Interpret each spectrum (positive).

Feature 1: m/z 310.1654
81.0706, 9 "C6H9+"
86.0972, 100 "C5H12N+"
95.0863, 8 "C7H11+"
99.0812, 10 "C6H11O+"
107.0862, 9 "C8H11+"
132.1025, 56 "C6H14NO2+ (loss of C10H10O3)"
137.0602, 74 "C8H9O2+ (loss of C8H15NO3)"
179.0710, 11 "C10H11O3+ (loss of C6H13NO2)"
231.1388, 9 "C15H19O2+ (loss of CH5NO3)"
292.0650, 8
The ion is C16H24NO5+. Likely class: Carboxylic acids and derivatives. (p = 1.00). Eluted at 14.9 min.

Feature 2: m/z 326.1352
83.0501, 7 "C5H7O+"
95.0863, 5 "C7H11+"
98.9849, 9
151.0506, 7 "C7H7N2O2+ (loss of C7H13NO4)"
165.1029, 7 "C9H13N2O+ (loss of C5H7NO5)"
193.0981, 68 "C10H13N2O2+ (loss of C4H7NO4)"
211.1086, 11 "C10H15N2O3+ (loss of C4H5NO3)"
280.1304, 6 "C13H18N3O4+ (loss of CH2O2)"
308.1251, 12 "C14H18N3O5+ (loss of H2O)"
326.1359, 100 "C14H20N3O6+ (precursor)"
Ion C14H20N3O6+, likely [M+H]+ of C14H19N3O6; structure open. (p = 0.94). Eluted at 15.0 min.

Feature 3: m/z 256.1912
62.0611, 100 "C2H8NO+ (loss of C12H18O2)"
81.0708, 21 "C6H9+ (loss of C8H17NO3)"
93.0707, 15 "C7H9+ (loss of C7H17NO3)"
95.0864, 18 "C7H11+ (loss of C7H15NO3)"
113.0605, 17 "C6H9O2+ (loss of C8H17NO)"
123.0809, 17 "C8H11O+ (loss of C6H15NO2)"
193.1233, 40 "C12H17O2+ (loss of C2H9NO)"
221.1183, 19
238.1810, 95 "C14H24NO2+ (loss of H2O)"
239.1647, 18 "C14H23O3+ (loss of NH3)"
The ion is C14H26NO3+. (p = 0.92). Eluted at 15.0 min.

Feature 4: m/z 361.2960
69.0709, 57 "C5H9+"
81.0707, 93 "C6H9+"
93.0707, 41 "C7H9+"
95.0500, 48 "C6H7O+"
95.0863, 100 "C7H11+"
107.0863, 44 "C8H11+"
109.1018, 71 "C8H13+"
121.1017, 46 "C9H13+"
123.1173, 56 "C9H15+"
127.0759, 83 "C7H11O2+"
Formula only (level 4): C20H40O5, [M+H]+. Eluted at 15.0 min.

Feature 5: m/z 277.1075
107.0499, 21 "C7H7O+ (loss of C8H10O4)"
137.0463, 6
173.0604, 19 "C11H9O2+ (loss of C4H8O3)"
183.0661, 5 "C9H11O4+ (loss of C6H6O)"
199.0760, 6 "C13H11O2+ (loss of C2H6O3)"
213.0917, 19 "C14H13O2+ (loss of CH2O2 + H2O)"
217.0871, 17 "C13H13O3+ (loss of C2H4O2)"
241.0868, 44 "C15H13O3+ (loss of 2 H2O)"
259.0975, 100 "C15H15O4+ (loss of H2O)"
260.1035, 8
Ion C15H17O5+, likely [M+H]+ of C15H16O5; structure open. (p = 0.93). Eluted at 15.1 min.

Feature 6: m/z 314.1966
121.1018, 43 "C9H13+ (loss of C7H15NO5)"
139.1123, 24 "C9H15O+ (loss of C7H13NO4)"
147.1173, 30 "C11H15+ (loss of C5H13NO5)"
161.1329, 33 "C12H17+ (loss of C4H11NO5)"
175.1488, 29 "C13H19+ (loss of C3H9NO5)"
198.1133, 29 "C10H16NO3+ (loss of C6H12O2)"
203.1440, 24 "C14H19O+ (loss of C2H9NO4)"
221.1545, 26 "C14H21O2+ (loss of C2H7NO3)"
296.1867, 100 "C16H26NO4+ (loss of H2O)"
314.1975, 42 "C16H28NO5+ (precursor)"
The ion is C16H28NO5+. (p = 0.99). Eluted at 15.1 min.

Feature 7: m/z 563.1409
137.0601, 35 "C8H9O2+"
151.0394, 100 "C8H7O3+"
179.0708, 31 "C10H11O3+"
Best ion formula, uncertain: C26H27O14+. (p = 0.59). Eluted at 15.3 min.

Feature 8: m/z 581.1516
137.0602, 15 "C8H9O2+"
151.0394, 100 "C8H7O3+"
179.0708, 39 "C10H11O3+"
Precursor ion composition C26H29O15+; no structure assigned. Eluted at 15.3 min.

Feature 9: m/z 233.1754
67.0552, 14 "C5H7+ (loss of C7H18O4)"
81.0708, 41 "C6H9+ (loss of C6H16O4)"
95.0863, 100 "C7H11+ (loss of C5H14O4)"
97.0656, 13 "C6H9O+ (loss of C6H16O3)"
109.1019, 23 "C8H13+ (loss of C4H12O4)"
119.0862, 9 "C9H11+ (loss of C3H14O4)"
121.1019, 11 "C9H13+ (loss of C3H12O4)"
151.1487, 37 "C11H19+ (loss of CH6O4)"
161.1331, 25 "C12H17+ (loss of H8O4)"
179.1437, 20 "C12H19O+ (loss of 3 H2O)"
Ion C12H25O4+, likely [M+H]+ of C12H24O4; structure open. (p = 0.97). Eluted at 15.5 min.

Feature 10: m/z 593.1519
137.0603, 23 "C8H9O2+"
179.0710, 25 "C10H11O3+"
181.0502, 100 "C9H9O4+"
575.3511, 4
Best ion formula, uncertain: C27H29O15+. (p = 0.53). Eluted at 15.5 min.

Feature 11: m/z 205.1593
87.0449, 88
107.0861, 25 "C8H11+ (loss of C6H10O)"
121.1018, 25 "C9H13+ (loss of C5H8O)"
131.0861, 34 "C10H11+ (loss of C4H10O)"
145.1017, 46 "C11H13+ (loss of C3H8O)"
149.0603, 26
159.1174, 33 "C12H15+ (loss of C2H6O)"
161.1330, 79 "C12H17+ (loss of C2H4O)"
187.1488, 100 "C14H19+ (loss of H2O)"
205.1595, 81 "C14H21O+ (precursor)"
The ion is C14H21O+. (p = 1.00). Eluted at 15.5 min.

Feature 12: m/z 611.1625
137.0601, 11 "C8H9O2+"
179.0708, 22 "C10H11O3+"
180.1025, 7
181.0499, 100 "C9H9O4+"
The ion is C27H31O16+. Likely class: Tannins. (p = 0.95). Eluted at 15.6 min.

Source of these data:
Source given for the study: C57BL/6
Acquired on: Q-Exactive
Study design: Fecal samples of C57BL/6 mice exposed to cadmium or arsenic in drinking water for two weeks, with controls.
Method: nanoLC Q-Exactive positive DDA
Data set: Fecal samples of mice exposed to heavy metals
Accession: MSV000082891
